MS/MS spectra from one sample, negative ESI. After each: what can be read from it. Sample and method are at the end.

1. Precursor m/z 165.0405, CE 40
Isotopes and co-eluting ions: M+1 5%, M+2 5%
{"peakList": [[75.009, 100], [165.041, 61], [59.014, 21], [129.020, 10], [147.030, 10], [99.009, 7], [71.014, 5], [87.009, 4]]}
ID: Ion formula C5H9O6-; adduct and structure open. Class: Organooxygen compounds. Eluted at 280 s.
Peaks:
  m/z 59.014 C2H3O2-
  m/z 71.014 C3H3O2-
  m/z 75.009 C2H3O3-
  m/z 87.009 C3H3O3-
  m/z 99.009 C4H3O3-
  m/z 129.020 C5H5O4-
  m/z 147.030 C5H7O5-
  m/z 165.041 precursor

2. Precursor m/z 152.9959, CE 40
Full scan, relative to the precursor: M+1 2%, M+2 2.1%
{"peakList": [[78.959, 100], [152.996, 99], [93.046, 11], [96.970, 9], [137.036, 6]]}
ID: Ion formula C3H6O5P-; adduct and structure open. Eluted at 280 s.
Peaks:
  m/z 78.959 O3P-
  m/z 96.970 H2O4P-
  m/z 152.996 precursor

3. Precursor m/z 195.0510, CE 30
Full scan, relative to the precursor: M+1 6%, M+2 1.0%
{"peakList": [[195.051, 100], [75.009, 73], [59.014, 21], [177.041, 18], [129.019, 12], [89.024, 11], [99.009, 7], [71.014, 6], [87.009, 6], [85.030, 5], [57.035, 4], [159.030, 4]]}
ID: Level 3: C6H12O7 | [M-H]- | Gluconic acid or isomer | O=C(O)C(O)C(O)C(O)C(O)CO. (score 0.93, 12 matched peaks). Eluted at 281 s.
Peaks:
  m/z 57.035 C3H5O-
  m/z 59.014 C2H3O2-
  m/z 71.014 C3H3O2-
  m/z 75.009 C2H3O3-
  m/z 85.030 C4H5O2-
  m/z 87.009 C3H3O3-
  m/z 89.024 C3H5O3-
  m/z 99.009 C4H3O3-
  m/z 129.019 C5H5O4-
  m/z 159.030 C6H7O5-
  m/z 177.041 C6H9O6-
  m/z 195.051 precursor

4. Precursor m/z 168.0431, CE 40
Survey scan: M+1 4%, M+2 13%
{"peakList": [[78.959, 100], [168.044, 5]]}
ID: C4H11NO4P-; most likely C4H12NO4P as [M-H]-. No structure assigned. Eluted at 282 s.
Ranked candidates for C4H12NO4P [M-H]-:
  Demanyl phosphate, CN(C)CCOP(=O)(O)O (0.24)
  (2-amino-2-methylpropyl) dihydrogen phosphate, CC(C)(N)COP(=O)(O)O (0.06)
  something else (0.70)
Peaks:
  m/z 78.959 O3P-
  m/z 168.044 precursor

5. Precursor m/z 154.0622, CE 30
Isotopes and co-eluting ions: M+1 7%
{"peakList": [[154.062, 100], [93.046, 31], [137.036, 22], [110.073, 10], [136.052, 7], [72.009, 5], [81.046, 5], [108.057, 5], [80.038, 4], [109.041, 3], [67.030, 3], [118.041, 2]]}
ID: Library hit: histidine; C6H9N3O2; [M-H]-; NC(Cc1cnc[nH]1)C(=O)O. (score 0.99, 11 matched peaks). Eluted at 284 s.
Peaks:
  m/z 67.030 C3H3N2-
  m/z 72.009 C2H2NO2-
  m/z 80.038 C4H4N2-•
  m/z 81.046 C4H5N2-
  m/z 93.046 C5H5N2-
  m/z 108.057 C5H6N3-
  m/z 109.041 C5H5N2O-
  m/z 110.073 C5H8N3-
  m/z 118.041 C6H4N3-
  m/z 136.052 C6H6N3O-
  m/z 137.036 C6H5N2O2-
  m/z 154.062 precursor

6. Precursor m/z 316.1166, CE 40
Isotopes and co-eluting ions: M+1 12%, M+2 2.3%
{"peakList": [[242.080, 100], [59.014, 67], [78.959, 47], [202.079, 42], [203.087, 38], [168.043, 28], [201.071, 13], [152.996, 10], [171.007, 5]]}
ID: Ion formula C10H23NO8P-; adduct and structure open. Class: Glycerophospholipids. Eluted at 284 s.
Peaks:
  m/z 59.014 C2H3O2-
  m/z 78.959 O3P-
  m/z 152.996 C3H6O5P-
  m/z 168.043 C4H11NO4P-
  m/z 171.007 C3H8O6P-
  m/z 242.080 C7H17NO6P-

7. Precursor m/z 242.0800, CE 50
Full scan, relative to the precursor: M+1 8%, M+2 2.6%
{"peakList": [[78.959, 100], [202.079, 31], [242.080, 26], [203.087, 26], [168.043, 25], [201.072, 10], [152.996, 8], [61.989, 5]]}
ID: Ion formula C7H17NO6P-; adduct and structure open. Eluted at 286 s.
Peaks:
  m/z 78.959 O3P-
  m/z 152.996 C3H6O5P-
  m/z 168.043 C4H11NO4P-
  m/z 242.080 precursor

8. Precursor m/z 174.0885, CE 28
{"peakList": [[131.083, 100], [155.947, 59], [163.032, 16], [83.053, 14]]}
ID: C6H12N3O3-; most likely C6H13N3O3 as [M-H]-. No structure assigned. Class: Carboxylic acids and derivatives. Eluted at 301 s.
Ranked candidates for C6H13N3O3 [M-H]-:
  Citrulline, NC(=O)NCCCC(N)C(=O)O (0.36)
  something else (0.64)
Peaks:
  m/z 131.083 C5H11N2O2-

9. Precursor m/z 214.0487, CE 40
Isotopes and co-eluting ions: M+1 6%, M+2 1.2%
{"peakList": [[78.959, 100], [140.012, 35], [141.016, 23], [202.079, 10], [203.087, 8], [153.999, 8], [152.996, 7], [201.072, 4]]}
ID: Ion formula C5H13NO6P-; adduct and structure open. Class: Glycerophospholipids. Eluted at 306 s.
Peaks:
  m/z 78.959 O3P-
  m/z 140.012 C2H7NO4P-
  m/z 152.996 C3H6O5P-

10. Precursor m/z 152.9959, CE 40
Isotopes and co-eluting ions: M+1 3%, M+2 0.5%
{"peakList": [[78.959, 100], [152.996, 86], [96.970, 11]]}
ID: Ion formula C3H6O5P-; adduct and structure open. Class: Organic phosphoric acids and derivatives. Eluted at 306 s.
Peaks:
  m/z 78.959 O3P-
  m/z 96.970 H2O4P-
  m/z 152.996 precursor

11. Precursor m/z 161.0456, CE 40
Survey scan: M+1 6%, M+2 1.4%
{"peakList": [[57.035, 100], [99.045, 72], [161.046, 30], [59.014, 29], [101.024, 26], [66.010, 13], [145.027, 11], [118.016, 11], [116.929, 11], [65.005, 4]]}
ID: Ion formula C6H9O5-; adduct and structure open. Class: Fatty Acyls. Eluted at 318 s.
Peaks:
  m/z 57.035 C3H5O-
  m/z 59.014 C2H3O2-
  m/z 99.045 C5H7O2-
  m/z 101.024 C4H5O3-
  m/z 161.046 precursor

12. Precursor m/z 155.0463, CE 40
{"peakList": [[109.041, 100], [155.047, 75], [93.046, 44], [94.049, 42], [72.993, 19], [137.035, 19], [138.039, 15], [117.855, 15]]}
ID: Ion formula C6H7N2O3-; adduct and structure open. Eluted at 319 s.
Peaks:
  m/z 72.993 C2HO3-
  m/z 93.046 C5H5N2-
  m/z 109.041 C5H5N2O-
  m/z 137.035 C6H5N2O2-
  m/z 155.047 precursor

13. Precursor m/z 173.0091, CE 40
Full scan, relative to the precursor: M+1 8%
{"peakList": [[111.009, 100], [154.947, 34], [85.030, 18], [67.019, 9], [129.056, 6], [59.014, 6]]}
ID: C6H5O6-; most likely C6H6O6 as [M-H]-. No structure assigned. Class: Carboxylic acids and derivatives. Eluted at 321 s.
Ranked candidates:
  Aconitic acid, O=C(O)C=C(CC(=O)O)C(=O)O as [M-H]- (0.30)
  Citric acid, O=C(O)CC(O)(CC(=O)O)C(=O)O as [M-H-H2O]- (0.06)
  4-hydroxy-2,6-dioxooxane-4-carboxylic acid, O=C1CC(O)(C(=O)O)CC(=O)O1 as [M-H]- (in silico) (0.04)
  3,4-dihydroxyhexa-2,4-dienedioic acid, O=C(O)C=C(O)C(O)=CC(=O)O as [M-H]- (0.04)
  5-oxooxolane-2,3-dicarboxylic acid, O=C1CC(C(=O)O)C(C(=O)O)O1 as [M-H]- (0.04)
  something else (0.52)
Peaks:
  m/z 59.014 C2H3O2-
  m/z 67.019 C4H3O-
  m/z 85.030 C4H5O2-
  m/z 111.009 C5H3O3-

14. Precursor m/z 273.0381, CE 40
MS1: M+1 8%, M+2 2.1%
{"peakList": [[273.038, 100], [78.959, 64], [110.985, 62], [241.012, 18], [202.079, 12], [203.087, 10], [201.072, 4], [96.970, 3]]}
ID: C7H14O9P-; most likely C7H15O9P as [M-H]-. No structure assigned. Eluted at 321 s.
Ranked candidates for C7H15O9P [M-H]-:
  COP(=O)(O)OC1C(O)C(O)C(O)C(O)C1O (0.44)
  COP(=O)(O)OC1OC(CO)C(O)C(O)C1O (0.24)
  COP(=O)(O)OCC1OC(O)C(O)C(O)C1O (0.05)
  COC1OC(COP(=O)(O)O)C(O)C(O)C1O (0.05)
  something else (0.22)
Peaks:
  m/z 78.959 O3P-
  m/z 96.970 H2O4P-
  m/z 110.985 CH4O4P-
  m/z 241.012 C6H10O8P-
  m/z 273.038 precursor

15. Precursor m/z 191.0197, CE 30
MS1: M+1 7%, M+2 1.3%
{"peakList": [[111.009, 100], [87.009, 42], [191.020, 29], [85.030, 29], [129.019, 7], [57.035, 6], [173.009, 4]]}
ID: [M-H]-, C6H8O7, O=C(O)CC(O)(CC(=O)O)C(=O)O, Citric acid [level 2]. Compound class: Carboxylic acids and derivatives. Eluted at 321 s.
Peaks:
  m/z 57.035 C3H5O-
  m/z 85.030 C4H5O2-
  m/z 87.009 C3H3O3-
  m/z 111.009 C5H3O3-
  m/z 129.019 C5H5O4-
  m/z 173.009 C6H5O6-
  m/z 191.020 precursor

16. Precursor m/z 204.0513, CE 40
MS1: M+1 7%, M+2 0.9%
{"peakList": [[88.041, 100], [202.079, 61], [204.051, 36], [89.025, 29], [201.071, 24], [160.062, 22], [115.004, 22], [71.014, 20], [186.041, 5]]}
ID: C7H10NO6-; most likely C7H11NO6 as [M-H]-. No structure assigned. Class: Carboxylic acids and derivatives. Eluted at 323 s.
Ranked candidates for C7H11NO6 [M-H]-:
  2-[[(2S)-2-hydroxypropanoyl]amino]butanedioic acid, CC(O)C(=O)NC(CC(=O)O)C(=O)O (in silico) (0.10)
  2-[(2-methoxyacetyl)amino]butanedioic acid, COCC(=O)NC(CC(=O)O)C(=O)O (0.03)
  3-amino-4-(1-carboxyethoxy)-4-oxobutanoic acid, CC(OC(=O)C(N)CC(=O)O)C(=O)O (0.03)
  CC(N)C(=O)OC(CC(=O)O)C(=O)O (in silico) (0.03)
  something else (0.81)
Peaks:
  m/z 71.014 C3H3O2-
  m/z 88.041 C3H6NO2-
  m/z 89.025 C3H5O3-
  m/z 115.004 C4H3O4-
  m/z 160.062 C6H10NO4-
  m/z 186.041 C7H8NO5-
  m/z 204.051 precursor

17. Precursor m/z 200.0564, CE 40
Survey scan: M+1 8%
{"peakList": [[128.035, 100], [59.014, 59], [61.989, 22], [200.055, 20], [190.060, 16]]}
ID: Ion formula C8H10NO5-; adduct and structure open. Eluted at 323 s.
Peaks:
  m/z 59.014 C2H3O2-
  m/z 128.035 C5H6NO3-
  m/z 200.055 precursor

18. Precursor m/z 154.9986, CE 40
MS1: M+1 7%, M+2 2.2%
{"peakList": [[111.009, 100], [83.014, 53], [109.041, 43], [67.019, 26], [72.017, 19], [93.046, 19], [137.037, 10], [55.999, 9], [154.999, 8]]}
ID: C6H3O5-; most likely C6H4O5 as [M-H]-. No structure assigned. Eluted at 324 s.
Ranked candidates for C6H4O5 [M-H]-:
  2,5-Furandicarboxylic acid, O=C(O)c1ccc(C(=O)O)o1 (0.17)
  2-hydroxy-6-oxopyran-4-carboxylic acid, O=C(O)c1cc(O)oc(=O)c1 (0.17)
  2,6-dioxo-3H-pyran-3-carboxylic acid, O=C1C=CC(C(=O)O)C(=O)O1 (0.07)
  2-(2,5-dioxofuran-3-yl)acetic acid, O=C(O)CC1=CC(=O)OC1=O (0.07)
  something else (0.52)
Peaks:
  m/z 67.019 C4H3O-
  m/z 83.014 C4H3O2-
  m/z 111.009 C5H3O3-
  m/z 154.999 precursor

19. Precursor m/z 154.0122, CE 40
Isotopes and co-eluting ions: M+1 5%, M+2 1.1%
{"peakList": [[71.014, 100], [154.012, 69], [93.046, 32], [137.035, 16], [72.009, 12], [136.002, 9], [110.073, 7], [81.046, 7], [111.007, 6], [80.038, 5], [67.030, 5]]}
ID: C4H5NNaO4-; most likely C4H7NO4 as [M+Na-2H]-. No structure assigned. Class: Carboxylic acids and derivatives. This ion alone may not settle the call. Eluted at 324 s.
Peaks:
  m/z 71.014 C3H3O2-
  m/z 72.009 C2H2NO2-
  m/z 111.007 C3H4NaO3-
  m/z 136.002 C4H3NNaO3-
  m/z 154.012 precursor

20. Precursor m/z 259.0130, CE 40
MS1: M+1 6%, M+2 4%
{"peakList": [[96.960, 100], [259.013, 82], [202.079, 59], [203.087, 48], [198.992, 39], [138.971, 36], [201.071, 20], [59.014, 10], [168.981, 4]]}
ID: Ion formula C6H11O9S-; adduct and structure open. Eluted at 325 s.
Peaks:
  m/z 59.014 C2H3O2-
  m/z 96.960 HO4S-
  m/z 138.971 C2H3O5S-
  m/z 168.981 C3H5O6S-
  m/z 198.992 C4H7O7S-
  m/z 259.013 precursor

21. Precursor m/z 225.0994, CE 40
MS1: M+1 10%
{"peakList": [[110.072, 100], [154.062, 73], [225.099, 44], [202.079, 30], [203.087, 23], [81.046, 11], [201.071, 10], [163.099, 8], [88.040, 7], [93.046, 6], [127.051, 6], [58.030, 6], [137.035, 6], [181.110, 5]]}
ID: Neutral formula C9H14N4O3 ([M-H]-); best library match Carnosine, SMILES NCCC(O)=NC(Cc1cnc[nH]1)C(=O)O. Stereochemistry is not determined. Eluted at 325 s.
Peaks:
  m/z 58.030 C2H4NO-
  m/z 81.046 C4H5N2-
  m/z 88.040 C3H6NO2-
  m/z 93.046 C5H5N2-
  m/z 110.072 C5H8N3-
  m/z 127.051 C5H7N2O2-
  m/z 137.035 C6H5N2O2-
  m/z 154.062 C6H8N3O2-
  m/z 163.099 C8H11N4-
  m/z 181.110 C8H13N4O-
  m/z 225.099 precursor

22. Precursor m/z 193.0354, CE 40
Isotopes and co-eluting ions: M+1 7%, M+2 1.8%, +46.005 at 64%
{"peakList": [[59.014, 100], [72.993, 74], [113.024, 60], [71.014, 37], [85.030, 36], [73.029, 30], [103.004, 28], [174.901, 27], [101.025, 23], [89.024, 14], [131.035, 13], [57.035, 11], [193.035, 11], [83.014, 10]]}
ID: Ion formula C6H9O7-; adduct and structure open. Class: Organooxygen compounds. Eluted at 327 s.
Peaks:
  m/z 57.035 C3H5O-
  m/z 59.014 C2H3O2-
  m/z 71.014 C3H3O2-
  m/z 72.993 C2HO3-
  m/z 73.029 C3H5O2-
  m/z 83.014 C4H3O2-
  m/z 85.030 C4H5O2-
  m/z 89.024 C3H5O3-
  m/z 101.025 C4H5O3-
  m/z 103.004 C3H3O4-
  m/z 113.024 C5H5O3-
  m/z 131.035 C5H7O4-
  m/z 193.035 precursor

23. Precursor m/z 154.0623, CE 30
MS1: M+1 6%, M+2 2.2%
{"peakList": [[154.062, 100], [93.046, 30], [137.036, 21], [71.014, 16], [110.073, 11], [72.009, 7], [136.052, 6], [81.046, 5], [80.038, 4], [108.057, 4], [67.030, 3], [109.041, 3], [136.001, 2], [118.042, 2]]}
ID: [M-H]-, C6H9N3O2, NC(Cc1cnc[nH]1)C(=O)O, histidine [level 2]. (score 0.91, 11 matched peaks) Possibly an in-source product of scan 21. Eluted at 327 s.
Peaks:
  m/z 67.030 C3H3N2-
  m/z 72.009 C2H2NO2-
  m/z 80.038 C4H4N2-•
  m/z 81.046 C4H5N2-
  m/z 93.046 C5H5N2-
  m/z 108.057 C5H6N3-
  m/z 109.041 C5H5N2O-
  m/z 110.073 C5H8N3-
  m/z 118.042 C6H4N3-
  m/z 136.052 C6H6N3O-
  m/z 137.036 C6H5N2O2-
  m/z 154.062 precursor

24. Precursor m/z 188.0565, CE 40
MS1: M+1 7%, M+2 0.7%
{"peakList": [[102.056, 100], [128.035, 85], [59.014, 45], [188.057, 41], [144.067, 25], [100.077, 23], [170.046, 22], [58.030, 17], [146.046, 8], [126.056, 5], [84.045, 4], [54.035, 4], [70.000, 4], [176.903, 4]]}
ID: C7H11NO5, seen as [M-H]-. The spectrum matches N-acetyl-dl-glutamic acid, CC(=O)NC(CCC(=O)O)C(=O)O (MSI level 2). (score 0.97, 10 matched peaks). Eluted at 330 s.
Peaks:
  m/z 58.030 C2H4NO-
  m/z 59.014 C2H3O2- acetate or sugar cross-ring ion
  m/z 84.045 C4H6NO-
  m/z 100.077 C5H10NO-
  m/z 102.056 C4H8NO2-
  m/z 126.056 C6H8NO2-
  m/z 128.035 C5H6NO3-
  m/z 144.067 C6H10NO3-
  m/z 146.046 C5H8NO4-
  m/z 170.046 C7H8NO4-
  m/z 188.057 precursor

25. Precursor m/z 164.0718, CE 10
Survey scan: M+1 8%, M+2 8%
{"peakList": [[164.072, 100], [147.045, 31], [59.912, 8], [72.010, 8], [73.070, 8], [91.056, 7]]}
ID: Ion formula C9H10NO2-; adduct and structure open. Eluted at 330 s.
Peaks:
  m/z 72.010 C2H2NO2-
  m/z 91.056 C7H7-
  m/z 147.045 C9H7O2-
  m/z 164.072 precursor

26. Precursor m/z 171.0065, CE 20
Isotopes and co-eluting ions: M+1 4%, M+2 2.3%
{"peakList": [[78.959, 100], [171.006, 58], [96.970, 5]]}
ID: Ion formula C3H8O6P-; adduct and structure open. Possibly formed in the source. Eluted at 333 s.
Peaks:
  m/z 78.959 O3P-
  m/z 96.970 H2O4P-
  m/z 171.006 precursor

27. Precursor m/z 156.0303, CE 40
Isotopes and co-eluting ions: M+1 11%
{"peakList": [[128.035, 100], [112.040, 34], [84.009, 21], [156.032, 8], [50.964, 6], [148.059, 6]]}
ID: Ion formula C6H6NO4-; adduct and structure open. Eluted at 339 s.
Peaks:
  m/z 84.009 C3H2NO2-
  m/z 112.040 C5H6NO2-
  m/z 128.035 C5H6NO3-

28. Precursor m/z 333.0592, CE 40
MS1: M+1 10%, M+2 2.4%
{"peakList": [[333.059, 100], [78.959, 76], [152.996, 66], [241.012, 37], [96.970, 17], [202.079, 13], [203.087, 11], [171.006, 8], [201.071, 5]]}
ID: C9H18O11P-; most likely C9H19O11P as [M-H]-. No structure assigned. Eluted at 340 s.
Ranked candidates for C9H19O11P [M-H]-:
  Glycerylphosphoinositol, O=P(O)(OCC(O)CO)OC1C(O)C(O)C(O)C(O)C1O (0.49)
  O=P(O)(OCC(O)CO)OC1OC(CO)C(O)C(O)C1O (0.07)
  O=P(O)(OC(CO)CO)OC1C(O)C(O)C(O)C(O)C1O (in silico) (0.03)
  something else (0.41)
Peaks:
  m/z 78.959 O3P-
  m/z 96.970 H2O4P-
  m/z 152.996 C3H6O5P-
  m/z 171.006 C3H8O6P-
  m/z 241.012 C6H10O8P-
  m/z 333.059 precursor

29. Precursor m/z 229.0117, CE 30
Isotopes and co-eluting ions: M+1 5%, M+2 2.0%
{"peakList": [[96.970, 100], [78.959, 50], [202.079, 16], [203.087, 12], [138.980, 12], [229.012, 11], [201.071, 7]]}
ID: C5H10O8P-; most likely C5H11O8P as [M-H]-. No structure assigned. Class: Organooxygen compounds. Eluted at 345 s.
Ranked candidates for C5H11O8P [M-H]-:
  Ribose-5-phosphate, O=CC(O)C(O)C(O)COP(=O)(O)O (0.30)
  Ribose 5-phosphate, O=P(O)(O)OCC1OC(O)C(O)C1O (0.11)
  something else (0.59)
Peaks:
  m/z 78.959 O3P-
  m/z 96.970 H2O4P-
  m/z 138.980 C2H4O5P-
  m/z 229.012 precursor

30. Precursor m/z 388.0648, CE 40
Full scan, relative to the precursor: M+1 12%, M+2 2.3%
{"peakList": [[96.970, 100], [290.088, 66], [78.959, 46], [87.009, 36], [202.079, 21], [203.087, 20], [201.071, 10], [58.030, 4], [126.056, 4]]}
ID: Ion formula C11H19NO12P-; adduct and structure open. Class: Organooxygen compounds. Eluted at 345 s.
Peaks:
  m/z 58.030 C2H4NO-
  m/z 78.959 O3P-
  m/z 87.009 C3H3O3-
  m/z 96.970 H2O4P-
  m/z 126.056 C6H8NO2-
  m/z 290.088 C11H16NO8-

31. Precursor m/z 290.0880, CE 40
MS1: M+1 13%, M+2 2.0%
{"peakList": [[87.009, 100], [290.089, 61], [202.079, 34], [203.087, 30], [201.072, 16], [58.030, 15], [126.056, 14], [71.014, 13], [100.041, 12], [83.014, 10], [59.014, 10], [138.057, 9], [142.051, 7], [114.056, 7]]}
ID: C11H16NO8-; most likely C11H17NO8 as [M-H]-. No structure assigned. Eluted at 346 s.
Ranked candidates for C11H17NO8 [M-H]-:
  5-N-Acetyl-2-deoxy-2,3-didehydro-neuraminic acid, CC(=O)NC1C(O)C=C(C(=O)O)OC1C(O)C(O)CO (0.27)
  CC(=O)NC1C2CC(O)(OC1C(O)C(O)CO)C(=O)O2 (0.15)
  CC(=O)NC1C(O)CC2(OC2=O)OC1C(O)C(O)CO (0.06)
  C=C(OC1C(O)C(CO)OC(O)C1NC(C)=O)C(=O)O (0.03)
  something else (0.49)
Peaks:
  m/z 58.030 C2H4NO-
  m/z 59.014 C2H3O2-
  m/z 71.014 C3H3O2-
  m/z 83.014 C4H3O2-
  m/z 87.009 C3H3O3-
  m/z 100.041 C4H6NO2-
  m/z 114.056 C5H8NO2-
  m/z 126.056 C6H8NO2-
  m/z 138.057 C7H8NO2-
  m/z 142.051 C6H8NO3-
  m/z 290.089 precursor

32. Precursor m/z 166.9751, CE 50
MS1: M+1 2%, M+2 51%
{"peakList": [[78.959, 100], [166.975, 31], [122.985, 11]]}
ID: Ion formula C3H4O6P-; adduct and structure open. Eluted at 347 s.
Peaks:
  m/z 78.959 O3P-
  m/z 122.985 C2H4O4P-
  m/z 166.975 precursor

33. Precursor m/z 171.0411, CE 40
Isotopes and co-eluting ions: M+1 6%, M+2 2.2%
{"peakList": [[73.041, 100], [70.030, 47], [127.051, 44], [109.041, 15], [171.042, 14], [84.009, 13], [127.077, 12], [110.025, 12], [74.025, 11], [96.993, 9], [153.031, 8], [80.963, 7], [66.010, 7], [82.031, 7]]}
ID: C6H7N2O4-; most likely C6H8N2O4 as [M-H]-. No structure assigned. Class: Carboxylic acids and derivatives. Eluted at 360 s.
Ranked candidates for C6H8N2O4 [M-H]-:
  2-[(2S)-3,6-dioxopiperazin-2-yl]acetic acid, O=C(O)CC1NC(=O)CNC1=O (0.29)
  3,7-dioxo-1,4-diazepane-5-carboxylic acid, O=C1CC(C(=O)O)NC(=O)CN1 (0.22)
  4-[(2-aminoacetyl)amino]-4-oxobut-2-enoic acid, NCC(=O)NC(=O)C=CC(=O)O (0.11)
  2-[(2S)-3,5-dioxopiperazin-2-yl]acetic acid, O=C(O)CC1NCC(=O)NC1=O (0.05)
  something else (0.33)
Peaks:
  m/z 70.030 C3H4NO-
  m/z 73.041 C2H5N2O-
  m/z 74.025 C2H4NO2-
  m/z 82.031 C4H4NO-
  m/z 84.009 C3H2NO2-
  m/z 96.993 C4HO3-
  m/z 109.041 C5H5N2O-
  m/z 110.025 C5H4NO2-
  m/z 127.051 C5H7N2O2-
  m/z 153.031 C6H5N2O3-
  m/z 171.042 precursor

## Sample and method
Instrument: Thermo Orbitrap Exploris 120
Preparation in this study: Cells extracted with cold 80% methanol, sonicated, dried and reconstituted. HILIC (Z-HILIC) LC with Orbitrap Exploris 120, negative ESI, full scan m/z 70-1050 at 120000 resolution, data-dependent MS2.
This injection: run type: pooled QC; chromatography: HILIC; Atlantis Premier BEH Z-HILIC Column (2.1 × 100 mm, 1.7 μm); material: Tumor cells
Dataset: Metabolic Flux Analysis of Glycolysis and the Pentose Phosphate Pathway Using U-¹³C-Glucose Stable Isotope Tracing in Wild-type and sgTIGAR HT-29 Cl.16E Cells
